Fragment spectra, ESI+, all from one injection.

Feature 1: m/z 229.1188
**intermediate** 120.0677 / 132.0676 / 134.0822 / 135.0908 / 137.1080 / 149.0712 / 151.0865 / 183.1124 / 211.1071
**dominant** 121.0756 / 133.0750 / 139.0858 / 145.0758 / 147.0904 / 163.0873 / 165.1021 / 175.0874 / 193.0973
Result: C10H17N2O4+; most likely C10H16N2O4 as [M+H]+. No structure assigned. Class: Diazines. It comes off at 56 s.
Annotated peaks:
  120.0677 = C7H8N2+•
  121.0756 = C7H9N2+ loss of C3H8O4
  132.0676 = C8H8N2+•
  133.0750 = C8H9N2+ loss of C2H8O4
  134.0822 = C5H12NO3+ loss of C5H5NO
  135.0908 = C8H11N2+ loss of C2H6O4
  137.1080 = C8H13N2+ loss of C2H4O4
  139.0858 = C7H11N2O+ loss of C3H6O3
  145.0758 = C9H9N2+ loss of CH8O4
  147.0904 = C9H11N2+ loss of CH6O4
  149.0712 = C8H9N2O+ loss of C2H8O3
  151.0865 = C8H11N2O+ loss of C2H6O3
  163.0873 = C9H11N2O+ loss of CH6O3
  165.1021 = C9H13N2O+ loss of CH2O2 + H2O
  175.0874 = C10H11N2O+ loss of 3 H2O
  183.1124 = C9H15N2O2+ loss of CH2O2
  193.0973 = C10H13N2O2+ loss of 2 H2O
  211.1071 = C10H15N2O3+ loss of H2O

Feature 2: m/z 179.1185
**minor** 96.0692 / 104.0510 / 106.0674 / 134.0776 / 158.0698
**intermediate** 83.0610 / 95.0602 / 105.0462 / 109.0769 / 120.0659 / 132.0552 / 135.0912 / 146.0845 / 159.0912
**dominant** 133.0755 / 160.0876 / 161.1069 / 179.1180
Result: Composition C10H15N2O+; not identified further. It comes off at 56 s.
Annotated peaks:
  83.0610 = C4H7N2+ loss of C6H8O
  95.0602 = C5H7N2+ loss of C5H8O
  109.0769 = C6H9N2+ loss of C4H6O
  133.0755 = C8H9N2+ loss of C2H6O
  135.0912 = C8H11N2+ loss of C2H4O
  146.0845 = C9H10N2+•
  161.1069 = C10H13N2+ loss of H2O
  179.1180 = C10H15N2O+ (precursor)

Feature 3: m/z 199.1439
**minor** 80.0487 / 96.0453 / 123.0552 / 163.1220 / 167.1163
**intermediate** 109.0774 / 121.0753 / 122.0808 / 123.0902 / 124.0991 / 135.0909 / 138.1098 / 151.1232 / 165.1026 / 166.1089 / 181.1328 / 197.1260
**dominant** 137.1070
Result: C10H19N2O2+; most likely C10H18N2O2 as [M+H]+. No structure assigned. It comes off at 58 s.
Annotated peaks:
  80.0487 = C5H6N+ loss of C5H13NO2
  96.0453 = C5H6NO+ loss of C5H13NO
  121.0753 = C7H9N2+ loss of C3H10O2
  135.0909 = C8H11N2+ loss of C2H8O2
  137.1070 = C8H13N2+ loss of C2H6O2
  151.1232 = C9H15N2+ loss of CH4O2
  163.1220 = C10H15N2+ loss of 2 H2O
  165.1026 = C9H13N2O+ loss of CH6O
  166.1089 = C9H14N2O+•
  181.1328 = C10H17N2O+ loss of H2O

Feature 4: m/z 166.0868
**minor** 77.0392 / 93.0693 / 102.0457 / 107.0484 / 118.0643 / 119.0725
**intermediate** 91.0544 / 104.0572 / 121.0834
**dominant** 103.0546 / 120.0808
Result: C9H11NO2, seen as [M+H]+. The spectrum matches Phenylalanine, NC(Cc1ccccc1)C(=O)O (MSI level 2). It comes off at 59 s.
Annotated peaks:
  91.0544 = C7H7+ benzyl/tropylium
  93.0693 = C7H9+ loss of C2H3NO2
  103.0546 = C8H7+ loss of CH5NO2
  120.0808 = C8H10N+ phenylalanine immonium

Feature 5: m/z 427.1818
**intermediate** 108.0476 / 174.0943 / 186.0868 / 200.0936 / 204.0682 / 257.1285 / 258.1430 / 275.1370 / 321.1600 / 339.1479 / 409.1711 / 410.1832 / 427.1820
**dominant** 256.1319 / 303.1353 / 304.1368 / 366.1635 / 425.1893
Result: Unknown. It comes off at 63 s.

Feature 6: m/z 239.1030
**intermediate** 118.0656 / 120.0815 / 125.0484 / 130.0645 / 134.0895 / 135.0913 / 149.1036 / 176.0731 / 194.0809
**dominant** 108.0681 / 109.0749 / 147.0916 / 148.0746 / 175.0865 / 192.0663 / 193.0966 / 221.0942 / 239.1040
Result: C11H15N2O4+; most likely C11H14N2O4 as [M+H]+. No structure assigned. It comes off at 67 s.
Annotated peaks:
  108.0681 = C6H8N2+•
  109.0749 = C6H9N2+ loss of C5H6O4
  118.0656 = C8H8N+ loss of C3H7NO4
  120.0815 = C8H10N+ loss of C3H5NO4
  130.0645 = C9H8N+ loss of C2H7NO4
  135.0913 = C8H11N2+ loss of C3H4O4
  147.0916 = C9H11N2+ loss of C2H4O4
  148.0746 = C9H10NO+ loss of C2H5NO3
  175.0865 = C10H11N2O+ loss of CH2O2 + H2O
  192.0663 = C10H10NO3+ loss of CH5NO
  193.0966 = C10H13N2O2+ loss of CH2O2
  194.0809 = C10H12NO3+ loss of CH3NO
  239.1040 = C11H15N2O4+ (precursor)

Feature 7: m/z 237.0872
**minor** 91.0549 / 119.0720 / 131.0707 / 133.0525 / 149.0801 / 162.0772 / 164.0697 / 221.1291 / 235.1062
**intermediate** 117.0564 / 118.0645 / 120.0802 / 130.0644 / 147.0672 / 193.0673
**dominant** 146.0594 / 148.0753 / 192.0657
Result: C11H13N2O4+; most likely C11H12N2O4 as [M+H]+. No structure assigned. It comes off at 69 s.
Annotated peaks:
  118.0645 = C8H8N+ loss of C3H5NO4
  120.0802 = C8H10N+ loss of C3H3NO4
  130.0644 = C9H8N+ loss of C2H5NO4
  146.0594 = C9H8NO+ loss of C2H5NO3
  147.0672 = C9H9NO+•
  148.0753 = C9H10NO+ loss of C2H3NO3
  164.0697 = C9H10NO2+ loss of C2H3NO2
  192.0657 = C10H10NO3+ loss of CH3NO

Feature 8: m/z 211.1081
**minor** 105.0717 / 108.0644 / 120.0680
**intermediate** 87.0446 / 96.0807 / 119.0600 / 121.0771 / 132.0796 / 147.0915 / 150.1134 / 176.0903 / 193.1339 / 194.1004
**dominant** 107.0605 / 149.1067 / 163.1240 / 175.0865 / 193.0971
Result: C10H15N2O3+; most likely C10H14N2O3 as [M+H]+. No structure assigned. It comes off at 73 s.
Annotated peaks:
  87.0446 = C4H7O2+ loss of C6H8N2O
  96.0807 = C6H10N+ loss of C4H5NO3
  107.0605 = C6H7N2+ loss of C4H8O3
  119.0600 = C7H7N2+ loss of C3H8O3
  121.0771 = C7H9N2+ loss of C3H6O3
  132.0796 = C9H10N+ loss of CH5NO3
  147.0915 = C9H11N2+ loss of CH2O2 + H2O
  149.1067 = C9H13N2+ loss of CH2O3
  175.0865 = C10H11N2O+ loss of 2 H2O
  193.0971 = C10H13N2O2+ loss of H2O

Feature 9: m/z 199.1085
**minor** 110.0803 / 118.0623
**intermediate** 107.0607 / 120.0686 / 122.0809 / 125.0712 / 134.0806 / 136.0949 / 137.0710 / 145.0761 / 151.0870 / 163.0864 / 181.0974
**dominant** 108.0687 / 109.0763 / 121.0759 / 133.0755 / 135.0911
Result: C9H15N2O3+; most likely C9H14N2O3 as [M+H]+. No structure assigned. It comes off at 81 s.
Ranked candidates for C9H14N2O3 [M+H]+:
  2-Methyl-3-(2',3',4'-trihydroxybutyl)pyrazine, Cc1nccnc1CC(O)C(O)CO, p=36%
  4-(6-methylpyrazin-2-yl)butane-1,2,3-triol, Cc1cncc(CC(O)C(O)CO)n1, p=17%
  not listed, p=47%
Annotated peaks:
  107.0607 = C6H7N2+ loss of C3H8O3
  108.0687 = C6H8N2+•
  109.0763 = C6H9N2+ loss of C3H6O3
  121.0759 = C7H9N2+ loss of C2H6O3
  125.0712 = C6H9N2O+ loss of C3H6O2
  133.0755 = C8H9N2+ loss of CH6O3
  135.0911 = C8H11N2+ loss of CH2O2 + H2O
  137.0710 = C7H9N2O+ loss of C2H6O2
  145.0761 = C9H9N2+ loss of 3 H2O
  151.0870 = C8H11N2O+ loss of CH4O2
  163.0864 = C9H11N2O+ loss of 2 H2O
  181.0974 = C9H13N2O2+ loss of H2O

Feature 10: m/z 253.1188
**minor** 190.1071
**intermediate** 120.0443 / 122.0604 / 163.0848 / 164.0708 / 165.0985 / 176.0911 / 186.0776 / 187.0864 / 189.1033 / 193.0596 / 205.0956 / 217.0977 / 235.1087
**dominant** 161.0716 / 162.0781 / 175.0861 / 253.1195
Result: Composition C12H17N2O4+; not identified further. It comes off at 82 s.
Annotated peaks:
  120.0443 = C7H6NO+ loss of C5H11NO3
  122.0604 = C7H8NO+ loss of C5H9NO3
  161.0716 = C9H9N2O+ loss of C3H8O3
  162.0781 = C9H10N2O+•
  164.0708 = C9H10NO2+ loss of C3H7NO2
  175.0861 = C10H11N2O+ loss of C2H6O3
  187.0864 = C11H11N2O+ loss of CH6O3
  189.1033 = C11H13N2O+ loss of CH2O2 + H2O
  193.0596 = C9H9N2O3+ loss of C3H8O
  205.0956 = C11H13N2O2+ loss of CH4O2
  217.0977 = C12H13N2O2+ loss of 2 H2O
  235.1087 = C12H15N2O3+ loss of H2O
  253.1195 = C12H17N2O4+ (precursor)

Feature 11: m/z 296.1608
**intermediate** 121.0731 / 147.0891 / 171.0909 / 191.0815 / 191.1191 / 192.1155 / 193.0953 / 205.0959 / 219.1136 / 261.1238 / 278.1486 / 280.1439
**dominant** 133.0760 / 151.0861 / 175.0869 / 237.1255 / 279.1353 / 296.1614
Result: C14H22N3O4+; most likely C14H21N3O4 as [M+H]+. No structure assigned. It comes off at 85 s.
Annotated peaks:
  133.0760 = C8H9N2+ loss of C6H13NO4
  151.0861 = C8H11N2O+ loss of C6H11NO3
  171.0909 = C11H11N2+ loss of C3H11NO4
  175.0869 = C10H11N2O+ loss of C4H11NO3
  191.0815 = C10H11N2O2+ loss of C4H11NO2
  191.1191 = C11H15N2O+ loss of C3H7NO3
  192.1155 = C12H16O2+•
  205.0959 = C11H13N2O2+ loss of C3H9NO2
  219.1136 = C12H15N2O2+ loss of C2H7NO2
  261.1238 = C14H17N2O3+ loss of H2O + NH3
  278.1486 = C14H20N3O3+ loss of H2O
  279.1353 = C14H19N2O4+ loss of NH3
  296.1614 = C14H22N3O4+ (precursor)

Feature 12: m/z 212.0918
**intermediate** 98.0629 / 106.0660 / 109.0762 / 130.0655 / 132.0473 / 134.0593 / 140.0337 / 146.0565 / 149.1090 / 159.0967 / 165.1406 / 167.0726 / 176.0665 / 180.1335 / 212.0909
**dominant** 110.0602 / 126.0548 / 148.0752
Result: Composition C10H14NO4+; not identified further. It comes off at 86 s.
Annotated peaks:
  106.0660 = C7H8N+ loss of C3H6O4
  110.0602 = C6H8NO+ loss of C4H6O3
  126.0548 = C6H8NO2+ loss of C4H6O2
  130.0655 = C9H8N+ loss of CH6O4
  134.0593 = C8H8NO+ loss of C2H6O3
  140.0337 = C6H6NO3+ loss of C4H8O
  148.0752 = C9H10NO+ loss of CH2O2 + H2O
  212.0909 = C10H14NO4+ (precursor)

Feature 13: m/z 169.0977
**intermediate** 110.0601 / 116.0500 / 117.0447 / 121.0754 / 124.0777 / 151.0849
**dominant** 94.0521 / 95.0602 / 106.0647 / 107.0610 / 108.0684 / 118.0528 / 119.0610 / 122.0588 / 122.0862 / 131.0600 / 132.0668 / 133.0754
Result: C8H13N2O2+; most likely C8H12N2O2 as [M+H]+. No structure assigned. Class: Diazines. It comes off at 89 s.
Annotated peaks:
  94.0521 = C5H6N2+•
  95.0602 = C5H7N2+ loss of C3H6O2
  106.0647 = C7H8N+ loss of CH5NO2
  107.0610 = C6H7N2+ loss of C2H6O2
  108.0684 = C6H8N2+•
  110.0601 = C6H8NO+ loss of C2H5NO
  116.0500 = C8H6N+ loss of 2 H2O + NH3
  117.0447 = C7H5N2+ loss of CH8O2
  118.0528 = C7H6N2+•
  119.0610 = C7H7N2+ loss of CH6O2
  121.0754 = C7H9N2+ loss of CH4O2
  122.0588 = C7H8NO+ loss of CH5NO
  132.0668 = C8H8N2+•
  133.0754 = C8H9N2+ loss of 2 H2O

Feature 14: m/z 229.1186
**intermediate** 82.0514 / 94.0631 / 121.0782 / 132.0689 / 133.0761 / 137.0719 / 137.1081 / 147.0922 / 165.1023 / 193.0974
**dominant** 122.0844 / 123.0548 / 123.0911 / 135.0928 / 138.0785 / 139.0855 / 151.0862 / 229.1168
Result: C10H17N2O4+; most likely C10H16N2O4 as [M+H]+. No structure assigned. Class: Diazines. It comes off at 89 s.
Ranked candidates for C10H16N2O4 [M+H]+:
  1-(5-ethylpyrazin-2-yl)butane-1,2,3,4-tetrol, CCc1cnc(C(O)C(O)C(O)CO)cn1, p=18%
  1-(6-ethylpyrazin-2-yl)butane-1,2,3,4-tetrol, CCc1cncc(C(O)C(O)C(O)CO)n1, p=14%
  1-(5,6-dimethylpyrazin-2-yl)butane-1,2,3,4-tetrol, Cc1ncc(C(O)C(O)C(O)CO)nc1C, p=4%
  not listed, p=64%
Annotated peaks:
  122.0844 = C7H10N2+•
  123.0548 = C6H7N2O+ loss of C4H10O3
  123.0911 = C7H11N2+ loss of C3H6O4
  132.0689 = C8H8N2+•
  133.0761 = C8H9N2+ loss of C2H8O4
  135.0928 = C8H11N2+ loss of C2H6O4
  137.0719 = C7H9N2O+ loss of C3H8O3
  137.1081 = C8H13N2+ loss of C2H4O4
  138.0785 = C7H10N2O+•
  139.0855 = C7H11N2O+ loss of C3H6O3
  147.0922 = C9H11N2+ loss of CH6O4
  151.0862 = C8H11N2O+ loss of C2H6O3
  165.1023 = C9H13N2O+ loss of CH2O2 + H2O
  193.0974 = C10H13N2O2+ loss of 2 H2O
  229.1168 = C10H17N2O4+ (precursor)

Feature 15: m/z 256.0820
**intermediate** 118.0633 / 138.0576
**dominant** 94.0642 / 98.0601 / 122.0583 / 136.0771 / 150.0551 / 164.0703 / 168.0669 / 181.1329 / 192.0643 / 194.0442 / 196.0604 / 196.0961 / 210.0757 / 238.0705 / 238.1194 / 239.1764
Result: Composition C11H14NO6+; not identified further. It comes off at 96 s.
Annotated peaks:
  94.0642 = C6H8N+ loss of C5H6O6
  98.0601 = C5H8NO+ loss of C6H6O5
  150.0551 = C8H8NO2+ loss of C3H6O4
  164.0703 = C9H10NO2+ loss of C2H4O4
  192.0643 = C10H10NO3+ loss of CH2O2 + H2O
  194.0442 = C9H8NO4+ loss of C2H6O2
  196.0604 = C9H10NO4+ loss of C2H4O2
  210.0757 = C10H12NO4+ loss of CH2O2
  238.0705 = C11H12NO5+ loss of H2O

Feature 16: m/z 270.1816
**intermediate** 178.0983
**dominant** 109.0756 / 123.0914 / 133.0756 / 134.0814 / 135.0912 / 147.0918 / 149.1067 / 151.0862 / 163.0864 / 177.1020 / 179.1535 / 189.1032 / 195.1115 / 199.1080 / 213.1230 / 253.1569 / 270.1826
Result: Formula C13H23N3O3 ([M+H]+), rings plus double bonds: 4. No structure assigned. It comes off at 96 s.
Annotated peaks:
  109.0756 = C6H9N2+ loss of C7H15NO3
  123.0914 = C7H11N2+ loss of C6H13NO3
  133.0756 = C8H9N2+ loss of C5H15NO3
  134.0814 = C5H12NO3+ loss of C8H12N2
  135.0912 = C8H11N2+ loss of C5H13NO3
  147.0918 = C9H11N2+ loss of C4H13NO3
  149.1067 = C9H13N2+ loss of C4H11NO3
  151.0862 = C8H11N2O+ loss of C5H13NO2
  177.1020 = C10H13N2O+ loss of C3H11NO2
  178.0983 = C11H14O2+•
  179.1535 = C11H19N2+ loss of C2H5NO3
  189.1032 = C11H13N2O+ loss of C2H11NO2
  195.1115 = C10H15N2O2+ loss of C3H9NO
  199.1080 = C9H15N2O3+ loss of C4H9N
  213.1230 = C10H17N2O3+ loss of C3H7N
  270.1826 = C13H24N3O3+ (precursor)

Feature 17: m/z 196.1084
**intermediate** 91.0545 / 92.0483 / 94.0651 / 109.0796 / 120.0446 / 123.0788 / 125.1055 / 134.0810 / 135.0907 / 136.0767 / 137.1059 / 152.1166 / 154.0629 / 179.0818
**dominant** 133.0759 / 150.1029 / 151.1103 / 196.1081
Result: C9H14N3O2+; most likely C9H13N3O2 as [M+H]+. No structure assigned. It comes off at 97 s.
Annotated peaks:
  91.0545 = C7H7+ loss of C2H7N3O2
  92.0483 = C6H6N+ loss of C3H8N2O2
  94.0651 = C6H8N+ loss of C3H6N2O2
  120.0446 = C7H6NO+ loss of C2H8N2O
  123.0788 = C6H9N3+•
  133.0759 = C8H9N2+ loss of CH5NO2
  135.0907 = C8H11N2+ loss of CH3NO2
  136.0767 = C8H10NO+ loss of CH4N2O
  150.1029 = C8H12N3+ loss of CH2O2
  151.1103 = C8H13N3+•
  179.0818 = C9H11N2O2+ loss of NH3
  196.1081 = C9H14N3O2+ (precursor)

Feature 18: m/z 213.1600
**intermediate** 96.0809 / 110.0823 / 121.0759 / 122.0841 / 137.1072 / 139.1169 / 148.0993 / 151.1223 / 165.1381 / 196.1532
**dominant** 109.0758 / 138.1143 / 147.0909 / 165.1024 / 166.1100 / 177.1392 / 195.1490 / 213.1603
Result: Composition C11H21N2O2+; not identified further. Class: Azoles. It comes off at 104 s.
Annotated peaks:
  96.0809 = C6H10N+ loss of C5H11NO2
  109.0758 = C6H9N2+ loss of C5H12O2
  122.0841 = C7H10N2+•
  137.1072 = C8H13N2+ loss of C3H8O2
  147.0909 = C9H11N2+ loss of C2H10O2
  148.0993 = C9H12N2+•
  151.1223 = C9H15N2+ loss of C2H6O2
  165.1024 = C9H13N2O+ loss of C2H8O
  165.1381 = C10H17N2+ loss of CH4O2
  166.1100 = C9H14N2O+•
  177.1392 = C11H17N2+ loss of 2 H2O
  195.1490 = C11H19N2O+ loss of H2O
  213.1603 = C11H21N2O2+ (precursor)

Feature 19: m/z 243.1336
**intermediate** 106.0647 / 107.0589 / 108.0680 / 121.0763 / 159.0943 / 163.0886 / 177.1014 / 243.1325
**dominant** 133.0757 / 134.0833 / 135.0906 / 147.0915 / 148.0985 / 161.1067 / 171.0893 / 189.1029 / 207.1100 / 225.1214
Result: C11H19N2O4+; most likely C11H18N2O4 as [M+H]+. No structure assigned. Class: Diazines. It comes off at 104 s.
Annotated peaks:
  106.0647 = C7H8N+ loss of C4H11NO4
  108.0680 = C6H8N2+•
  121.0763 = C7H9N2+ loss of C4H10O4
  133.0757 = C8H9N2+ loss of C3H10O4
  134.0833 = C8H10N2+•
  135.0906 = C8H11N2+ loss of C3H8O4
  147.0915 = C9H11N2+ loss of C2H8O4
  148.0985 = C9H12N2+•
  161.1067 = C10H13N2+ loss of CH6O4
  177.1014 = C10H13N2O+ loss of CH6O3
  189.1029 = C11H13N2O+ loss of 3 H2O
  225.1214 = C11H17N2O3+ loss of H2O
  243.1325 = C11H19N2O4+ (precursor)

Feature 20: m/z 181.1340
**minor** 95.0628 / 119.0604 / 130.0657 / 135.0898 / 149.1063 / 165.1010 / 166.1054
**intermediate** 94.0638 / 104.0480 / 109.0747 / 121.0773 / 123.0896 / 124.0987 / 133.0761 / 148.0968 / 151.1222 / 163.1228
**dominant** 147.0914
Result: C10H17N2O+; most likely C10H16N2O as [M+H]+. No structure assigned. It comes off at 107 s.
Annotated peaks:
  119.0604 = C7H7N2+ loss of C3H10O
  133.0761 = C8H9N2+ loss of C2H8O
  147.0914 = C9H11N2+ loss of CH6O
  149.1063 = C9H13N2+ loss of CH4O
  151.1222 = C9H15N2+ loss of CH2O
  163.1228 = C10H15N2+ loss of H2O
  165.1010 = C9H13N2O+ loss of CH4

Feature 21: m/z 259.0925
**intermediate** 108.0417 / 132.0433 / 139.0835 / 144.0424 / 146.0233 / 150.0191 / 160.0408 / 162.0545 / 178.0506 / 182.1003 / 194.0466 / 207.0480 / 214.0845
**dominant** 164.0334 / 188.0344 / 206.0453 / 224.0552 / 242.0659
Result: C10H15N2O6+; most likely C10H11NO6 as [M+NH4]+. No structure assigned. It comes off at 108 s.
Annotated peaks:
  132.0433 = C8H6NO+ loss of C2H9NO5
  150.0191 = C7H4NO3+ loss of C3H11NO3
  162.0545 = C9H8NO2+ loss of CH7NO4
  164.0334 = C8H6NO3+ loss of C2H9NO3
  178.0506 = C9H8NO3+ loss of CH7NO3
  188.0344 = C10H6NO3+ loss of H9NO3
  206.0453 = C10H8NO4+ loss of 2 H2O + NH3
  224.0552 = C10H10NO5+ loss of H2O + NH3
  242.0659 = C10H12NO6+ loss of NH3

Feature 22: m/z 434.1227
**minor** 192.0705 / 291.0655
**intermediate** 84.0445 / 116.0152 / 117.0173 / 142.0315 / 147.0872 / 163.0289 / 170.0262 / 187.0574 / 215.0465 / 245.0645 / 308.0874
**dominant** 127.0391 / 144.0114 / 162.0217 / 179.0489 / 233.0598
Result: C16H24N3O9S+; most likely C16H23N3O9S as [M+H]+. No structure assigned. Class: Carboxylic acids and derivatives. It comes off at 112 s.
Annotated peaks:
  84.0445 = C4H6NO+
  116.0152 = C4H6NOS+
  117.0173 = C4H5O4+
  127.0391 = C6H7O3+
  142.0315 = C6H8NOS+
  144.0114 = C5H6NO2S+
  162.0217 = C5H8NO3S+
  170.0262 = C7H8NO2S+
  187.0574 = C12H11S+
  215.0465 = C11H7N2O3+
  291.0655 = C10H15N2O6S+ loss of C6H9NO3
  308.0874 = C13H14N3O6+ loss of C3H10O3S

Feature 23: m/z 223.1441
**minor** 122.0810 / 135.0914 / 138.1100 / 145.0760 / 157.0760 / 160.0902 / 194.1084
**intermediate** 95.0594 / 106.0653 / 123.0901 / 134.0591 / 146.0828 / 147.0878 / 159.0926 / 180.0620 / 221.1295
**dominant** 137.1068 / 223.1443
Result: Composition C12H19N2O2+; not identified further. It comes off at 115 s.
Annotated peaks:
  95.0594 = C5H7N2+ loss of C7H12O2
  106.0653 = C7H8N+ loss of C5H11NO2
  134.0591 = C8H8NO+ loss of C4H11NO
  135.0914 = C8H11N2+ loss of C4H8O2
  137.1068 = C8H13N2+ loss of C4H6O2
  145.0760 = C9H9N2+ loss of C3H10O2
  146.0828 = C9H10N2+•
  157.0760 = C10H9N2+ loss of C2H10O2
  159.0926 = C10H11N2+ loss of C2H8O2
  223.1443 = C12H19N2O2+ (precursor)

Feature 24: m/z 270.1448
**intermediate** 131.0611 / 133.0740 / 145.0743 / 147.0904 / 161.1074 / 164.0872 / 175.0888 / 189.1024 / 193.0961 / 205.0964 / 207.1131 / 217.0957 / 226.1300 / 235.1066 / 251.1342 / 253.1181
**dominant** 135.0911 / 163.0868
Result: C12H20N3O4+; most likely C12H19N3O4 as [M+H]+. No structure assigned. It comes off at 115 s.
Annotated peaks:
  131.0611 = C8H7N2+ loss of C4H13NO4
  135.0911 = C8H11N2+ loss of C4H9NO4
  147.0904 = C9H11N2+ loss of C3H9NO4
  161.1074 = C10H13N2+ loss of C2H7NO4
  163.0868 = C9H11N2O+ loss of C3H9NO3
  189.1024 = C11H13N2O+ loss of CH7NO3
  193.0961 = C10H13N2O2+ loss of C2H7NO2
  205.0964 = C11H13N2O2+ loss of CH7NO2
  207.1131 = C11H15N2O2+ loss of CH5NO2
  217.0957 = C12H13N2O2+ loss of 2 H2O + NH3
  226.1300 = C11H18N2O3+•
  235.1066 = C12H15N2O3+ loss of H2O + NH3
  253.1181 = C12H17N2O4+ loss of NH3

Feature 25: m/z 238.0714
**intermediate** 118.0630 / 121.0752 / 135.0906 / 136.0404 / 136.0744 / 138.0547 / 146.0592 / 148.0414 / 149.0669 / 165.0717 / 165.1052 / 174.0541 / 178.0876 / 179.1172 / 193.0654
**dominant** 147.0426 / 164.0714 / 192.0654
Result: Composition C11H12NO5+; not identified further. It comes off at 121 s.
Annotated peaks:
  136.0404 = C7H6NO2+ loss of C4H6O3
  136.0744 = C8H10NO+ loss of C3H2O4
  138.0547 = C7H8NO2+ loss of C4H4O3
  146.0592 = C9H8NO+ loss of C2H4O4
  164.0714 = C9H10NO2+ loss of C2H2O3
  174.0541 = C10H8NO2+ loss of CH2O2 + H2O
  192.0654 = C10H10NO3+ loss of CH2O2

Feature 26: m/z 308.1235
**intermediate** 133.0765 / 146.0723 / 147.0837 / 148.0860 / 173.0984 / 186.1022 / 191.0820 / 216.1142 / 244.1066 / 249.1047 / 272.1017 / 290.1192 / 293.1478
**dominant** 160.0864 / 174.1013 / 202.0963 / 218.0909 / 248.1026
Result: C14H18N3O5+; most likely C14H17N3O5 as [M+H]+. No structure assigned. It comes off at 126 s.
Annotated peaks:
  133.0765 = C8H9N2+ loss of C6H9NO5
  148.0860 = C8H10N3+ loss of C6H8O5
  160.0864 = C9H10N3+ loss of C5H8O5
  174.1013 = C10H12N3+ loss of C4H6O5
  186.1022 = C11H12N3+ loss of C3H6O5
  191.0820 = C10H11N2O2+ loss of C4H7NO3
  202.0963 = C11H12N3O+ loss of C3H6O4
  216.1142 = C12H14N3O+ loss of C2H4O4
  218.0909 = C11H12N3O2+ loss of C3H6O3
  244.1066 = C13H14N3O2+ loss of CH2O2 + H2O
  248.1026 = C12H14N3O3+ loss of C2H4O2
  272.1017 = C14H14N3O3+ loss of 2 H2O

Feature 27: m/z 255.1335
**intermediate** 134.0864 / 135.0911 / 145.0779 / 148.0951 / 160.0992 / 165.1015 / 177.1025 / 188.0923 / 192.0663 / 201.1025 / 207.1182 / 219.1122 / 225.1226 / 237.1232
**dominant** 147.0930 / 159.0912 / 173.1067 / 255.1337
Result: Composition C12H19N2O4+; not identified further. It comes off at 129 s.
Annotated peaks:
  135.0911 = C8H11N2+ loss of C4H8O4
  159.0912 = C10H11N2+ loss of C2H8O4
  160.0992 = C10H12N2+•
  165.1015 = C9H13N2O+ loss of C3H6O3
  173.1067 = C11H13N2+ loss of CH6O4
  177.1025 = C10H13N2O+ loss of C2H6O3
  188.0923 = C8H14NO4+ loss of C4H5N
  192.0663 = C10H10NO3+ loss of C2H9NO
  201.1025 = C12H13N2O+ loss of 3 H2O
  219.1122 = C12H15N2O2+ loss of 2 H2O
  225.1226 = C11H17N2O3+ loss of CH2O
  237.1232 = C12H17N2O3+ loss of H2O
  255.1337 = C12H19N2O4+ (precursor)

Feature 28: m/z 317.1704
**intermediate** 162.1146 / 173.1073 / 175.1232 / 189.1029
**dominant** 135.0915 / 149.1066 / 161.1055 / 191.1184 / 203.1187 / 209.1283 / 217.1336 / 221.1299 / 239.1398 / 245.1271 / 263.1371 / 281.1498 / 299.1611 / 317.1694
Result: C14H25N2O6+; most likely C14H24N2O6 as [M+H]+. No structure assigned. Class: Diazines. It comes off at 132 s.
Ranked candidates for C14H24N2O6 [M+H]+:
  CC(c1cnc(C(C)C(O)C(O)CO)cn1)C(O)C(O)CO, p=18%
  not listed, p=82%
Annotated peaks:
  135.0915 = C8H11N2+ loss of C6H14O6
  149.1066 = C9H13N2+ loss of C5H12O6
  162.1146 = C10H14N2+•
  173.1073 = C11H13N2+ loss of C3H12O6
  175.1232 = C11H15N2+ loss of C3H10O6
  189.1029 = C11H13N2O+ loss of C3H12O5
  191.1184 = C11H15N2O+ loss of C3H10O5
  203.1187 = C12H15N2O+ loss of C2H10O5
  209.1283 = C11H17N2O2+ loss of C3H8O4
  217.1336 = C13H17N2O+ loss of CH8O5
  221.1299 = C12H17N2O2+ loss of C2H8O4
  239.1398 = C12H19N2O3+ loss of C2H6O3
  245.1271 = C14H17N2O2+ loss of H8O4
  263.1371 = C14H19N2O3+ loss of 3 H2O
  281.1498 = C14H21N2O4+ loss of 2 H2O
  299.1611 = C14H23N2O5+ loss of H2O
  317.1694 = C14H25N2O6+ (precursor)

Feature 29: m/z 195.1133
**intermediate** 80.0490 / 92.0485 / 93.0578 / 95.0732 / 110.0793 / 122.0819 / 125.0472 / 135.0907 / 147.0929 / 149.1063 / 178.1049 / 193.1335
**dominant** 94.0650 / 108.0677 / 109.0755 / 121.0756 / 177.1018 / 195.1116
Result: Composition C10H15N2O2+; not identified further. It comes off at 134 s.
Annotated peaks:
  80.0490 = C5H6N+ loss of C5H9NO2
  92.0485 = C6H6N+ loss of C4H9NO2
  93.0578 = C6H7N+•
  94.0650 = C6H8N+ loss of C4H7NO2
  108.0677 = C6H8N2+•
  109.0755 = C6H9N2+ loss of C4H6O2
  121.0756 = C7H9N2+ loss of C3H6O2
  125.0472 = C6H7NO2+•
  135.0907 = C8H11N2+ loss of C2H4O2
  149.1063 = C9H13N2+ loss of CH2O2
  177.1018 = C10H13N2O+ loss of H2O
  195.1116 = C10H15N2O2+ (precursor)

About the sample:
Source: Solanum tuberosum
Instrument: maXis Impact
Study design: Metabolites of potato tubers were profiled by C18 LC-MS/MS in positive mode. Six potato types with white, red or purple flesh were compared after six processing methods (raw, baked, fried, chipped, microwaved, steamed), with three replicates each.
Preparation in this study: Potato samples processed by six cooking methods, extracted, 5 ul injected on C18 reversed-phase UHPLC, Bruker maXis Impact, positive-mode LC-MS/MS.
Treatment: Chips
Strain: All Red
Flesh color: Red
Material: potato tuber
Method: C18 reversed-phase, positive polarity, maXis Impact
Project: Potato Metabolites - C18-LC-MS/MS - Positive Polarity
